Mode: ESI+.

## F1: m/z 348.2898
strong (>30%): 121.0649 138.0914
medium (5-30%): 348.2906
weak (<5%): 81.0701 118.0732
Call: Composition C22H38NO2+; not identified further. Class: Phenols. Confidence 1.00. tR 7.1 min.
Annotated peaks: m/z 81.0701 C6H9+; m/z 121.0649 C8H9O+; m/z 138.0914 C8H12NO+; m/z 348.2906 C22H38NO2+ precursor

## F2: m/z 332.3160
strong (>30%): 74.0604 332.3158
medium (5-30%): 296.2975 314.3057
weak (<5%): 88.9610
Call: Likely formula C19H41NO3 ([M+H]+, ion C19H42NO3+). Confidence 0.99. tR 5.8 min.
Ranked candidates for C19H41NO3 [M+H]+: 2-(methylamino)octadecane-1,3,4-triol, CCCCCCCCCCCCCCC(O)C(O)C(CO)NC: 0.16; not listed: 0.84
Annotated peaks: m/z 74.0604 C3H8NO+; m/z 314.3057 C19H40NO2+ (H2O lost); m/z 332.3158 C19H42NO3+ precursor

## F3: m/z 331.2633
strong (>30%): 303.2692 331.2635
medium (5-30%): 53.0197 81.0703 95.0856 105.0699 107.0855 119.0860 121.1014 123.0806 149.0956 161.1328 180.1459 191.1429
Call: Composition C22H35O2+; not identified further. Confidence 0.99. tR 5.9 min.
Annotated peaks: m/z 81.0703 C6H9+; m/z 95.0856 C7H11+; m/z 105.0699 C8H9+; m/z 107.0855 C8H11+; m/z 119.0860 C9H11+; m/z 121.1014 C9H13+; m/z 123.0806 C8H11O+; m/z 149.0956 C10H13O+ (C12H22O lost); m/z 161.1328 C12H17+ (C10H18O2 lost); m/z 191.1429 C13H19O+ (C9H16O lost); m/z 303.2692 C21H35O+ (CO lost); m/z 331.2635 C22H35O2+ precursor

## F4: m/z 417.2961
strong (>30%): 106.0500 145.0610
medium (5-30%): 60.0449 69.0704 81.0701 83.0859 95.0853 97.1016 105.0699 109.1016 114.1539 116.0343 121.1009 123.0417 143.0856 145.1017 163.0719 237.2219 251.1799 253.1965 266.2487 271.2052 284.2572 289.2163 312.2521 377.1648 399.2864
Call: Likely formula C21H40N2O6 ([M+H]+, ion C21H41N2O6+). Confidence 0.94. tR 6.0 min.
Ranked candidates for C21H40N2O6 [M+H]+: CCCCCCCCCCCCCC(O)CC(=O)NCC(=O)NC(CO)C(=O)O (in silico): 0.15; CC(C)CCCCCCCCCCC(O)CC(=O)NCC(=O)NC(CO)C(=O)O (in silico): 0.06; not listed: 0.79
Annotated peaks: m/z 60.0449 C2H6NO+; m/z 69.0704 C5H9+; m/z 81.0701 C6H9+; m/z 83.0859 C6H11+; m/z 95.0853 C7H11+; m/z 97.1016 C7H13+; m/z 105.0699 C8H9+; m/z 106.0500 C3H8NO3+; m/z 109.1016 C8H13+; m/z 116.0343 C4H6NO3+; m/z 121.1009 C9H13+; m/z 143.0856 C11H11+; m/z 145.0610 C5H9N2O3+; m/z 145.1017 C11H13+; m/z 163.0719 C5H11N2O4+; m/z 237.2219 C16H29O+ (C5H12N2O5 lost); m/z 266.2487 C17H32NO+ (C4H9NO5 lost); m/z 271.2052 C19H27O+ (C2H14N2O5 lost); m/z 289.2163 C19H29O2+ (C2H12N2O4 lost); m/z 399.2864 C21H39N2O5+ (H2O lost)

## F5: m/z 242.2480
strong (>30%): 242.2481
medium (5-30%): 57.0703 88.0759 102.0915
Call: Likely formula C15H31NO ([M+H]+, ion C15H32NO+). Confidence 0.90. tR 7.0 min.
Ranked candidates for C15H31NO [M+H]+: N-tridecylacetamide, CCCCCCCCCCCCCNC(C)=O: 0.35; 4-undecylmorpholine, CCCCCCCCCCCN1CCOCC1: 0.12; Pentadecanamide, CCCCCCCCCCCCCCC(N)=O: 0.11; N-undecylbutanamide, CCCCCCCCCCCNC(=O)CCC: 0.04; not listed: 0.38
Annotated peaks: m/z 57.0703 C4H9+ (C11H23NO lost); m/z 88.0759 C4H10NO+ (C11H22 lost); m/z 102.0915 C5H12NO+ (C10H20 lost); m/z 242.2481 C15H32NO+ precursor

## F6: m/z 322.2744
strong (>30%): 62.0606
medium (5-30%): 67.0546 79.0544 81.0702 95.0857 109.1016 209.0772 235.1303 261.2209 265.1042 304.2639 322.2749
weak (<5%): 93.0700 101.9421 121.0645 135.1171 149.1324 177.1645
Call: Lipid: NAE 18:3 (C20H35NO2, [M+H]+). The chain is known only by its carbons and double bonds. tR 6.5 min.
Annotated peaks: m/z 62.0606 C2H8NO+; m/z 67.0546 C5H7+; m/z 79.0544 C6H7+; m/z 81.0702 C6H9+; m/z 95.0857 C7H11+; m/z 109.1016 C8H13+; m/z 121.0645 C8H9O+; m/z 261.2209 C18H29O+ (C2H7NO lost); m/z 304.2639 C20H34NO+ (H2O lost); m/z 322.2749 C20H36NO2+ precursor

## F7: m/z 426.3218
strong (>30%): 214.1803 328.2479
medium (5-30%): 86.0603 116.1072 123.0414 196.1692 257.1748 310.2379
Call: Formula only (level 4): ion C24H44NO5+; adduct uncertain. tR 5.8 min.
Annotated peaks: m/z 86.0603 C4H8NO+; m/z 116.1072 C6H14NO+; m/z 196.1692 C12H22NO+; m/z 214.1803 C12H24NO2+; m/z 257.1748 C14H25O4+ (C10H19NO lost); m/z 310.2379 C18H32NO3+ (C6H12O2 lost); m/z 328.2479 C18H34NO4+ (C6H10O lost)

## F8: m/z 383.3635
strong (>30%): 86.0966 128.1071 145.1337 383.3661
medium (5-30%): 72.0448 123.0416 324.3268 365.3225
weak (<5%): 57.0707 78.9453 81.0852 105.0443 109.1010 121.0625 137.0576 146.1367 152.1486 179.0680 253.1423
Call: Likely formula C23H46N2O2 ([M+H]+, ion C23H47N2O2+). Confidence 0.97. tR 7.4 min.
Ranked candidates for C23H46N2O2 [M+H]+: CCCCCCCCCCCCCCCC(=O)NCCCCCNC(C)=O (in silico): 0.19; not listed: 0.81
Annotated peaks: m/z 72.0448 C3H6NO+; m/z 86.0966 C5H12N+; m/z 128.1071 C7H14NO+; m/z 145.1337 C7H17N2O+; m/z 324.3268 C21H42NO+ (C2H5NO lost); m/z 383.3661 C23H47N2O2+ precursor

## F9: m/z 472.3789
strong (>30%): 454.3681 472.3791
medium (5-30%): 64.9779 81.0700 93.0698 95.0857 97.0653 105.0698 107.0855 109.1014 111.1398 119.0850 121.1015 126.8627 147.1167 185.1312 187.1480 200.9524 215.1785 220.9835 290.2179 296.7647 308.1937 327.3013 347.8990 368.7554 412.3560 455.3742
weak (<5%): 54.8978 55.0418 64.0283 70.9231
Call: Composition C30H50NO3+; not identified further. Confidence 0.99. tR 6.5 min.
Annotated peaks: m/z 81.0700 C6H9+; m/z 93.0698 C7H9+; m/z 95.0857 C7H11+; m/z 97.0653 C6H9O+; m/z 105.0698 C8H9+; m/z 107.0855 C8H11+; m/z 109.1014 C8H13+; m/z 119.0850 C9H11+; m/z 121.1015 C9H13+; m/z 147.1167 C11H15+; m/z 187.1480 C14H19+; m/z 454.3681 C30H48NO2+ (H2O lost); m/z 472.3791 C30H50NO3+ precursor

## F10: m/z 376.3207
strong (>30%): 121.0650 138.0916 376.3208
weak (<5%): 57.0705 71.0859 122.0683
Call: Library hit: CCCCCCCCCCCCCCCC(=O)NCCc1ccc(O)cc1; C24H41NO2; [M+H]+. Ambiguous: N-(3-Methoxybenzyl)palmitamide fits too. tR 7.9 min.
Annotated peaks: m/z 57.0705 C4H9+; m/z 71.0859 C5H11+; m/z 121.0650 C8H9O+; m/z 138.0916 C8H12NO+; m/z 376.3208 C24H42NO2+ precursor

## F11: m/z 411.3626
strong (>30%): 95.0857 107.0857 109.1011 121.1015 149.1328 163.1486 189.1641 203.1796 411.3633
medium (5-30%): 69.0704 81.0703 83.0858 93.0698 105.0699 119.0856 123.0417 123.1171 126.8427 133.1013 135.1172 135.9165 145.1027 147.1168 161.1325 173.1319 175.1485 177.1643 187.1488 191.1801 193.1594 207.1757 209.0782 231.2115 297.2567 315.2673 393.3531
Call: Composition C29H47O+; not identified further. Class: Prenol lipids. Confidence 1.00. tR 7.6 min.
Annotated peaks: m/z 69.0704 C5H9+; m/z 81.0703 C6H9+; m/z 83.0858 C6H11+; m/z 93.0698 C7H9+; m/z 95.0857 C7H11+; m/z 105.0699 C8H9+; m/z 107.0857 C8H11+; m/z 109.1011 C8H13+; m/z 119.0856 C9H11+; m/z 121.1015 C9H13+; m/z 123.1171 C9H15+; m/z 133.1013 C10H13+; m/z 135.1172 C10H15+; m/z 147.1168 C11H15+; m/z 149.1328 C11H17+; m/z 161.1325 C12H17+; m/z 163.1486 C12H19+; m/z 173.1319 C13H17+; m/z 175.1485 C13H19+; m/z 177.1643 C13H21+; m/z 187.1488 C14H19+; m/z 189.1641 C14H21+; m/z 191.1801 C14H23+; m/z 193.1594 C13H21O+; m/z 203.1796 C15H23+; m/z 231.2115 C17H27+ (C12H20O lost); m/z 393.3531 C29H45+ (H2O lost); m/z 411.3633 C29H47O+ precursor

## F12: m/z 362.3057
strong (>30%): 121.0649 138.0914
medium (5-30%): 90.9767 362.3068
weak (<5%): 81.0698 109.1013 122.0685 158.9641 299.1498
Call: Composition C23H40NO2+; not identified further. Class: Phenols. Confidence 1.00. tR 7.4 min.
Annotated peaks: m/z 121.0649 C8H9O+; m/z 138.0914 C8H12NO+; m/z 362.3068 C23H40NO2+ precursor

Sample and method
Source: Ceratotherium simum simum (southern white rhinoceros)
MS platform: Q Exactive
Study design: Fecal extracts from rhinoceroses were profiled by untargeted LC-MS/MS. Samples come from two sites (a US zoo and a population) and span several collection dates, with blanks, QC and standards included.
Run details: sex: female; method: C18 reverse phase, positive ESI, Q Exactive; material: feces; health: healthy; extract: methanol-water (1:1)
Dataset: SD Zoo - Rhino fecal samples 2019
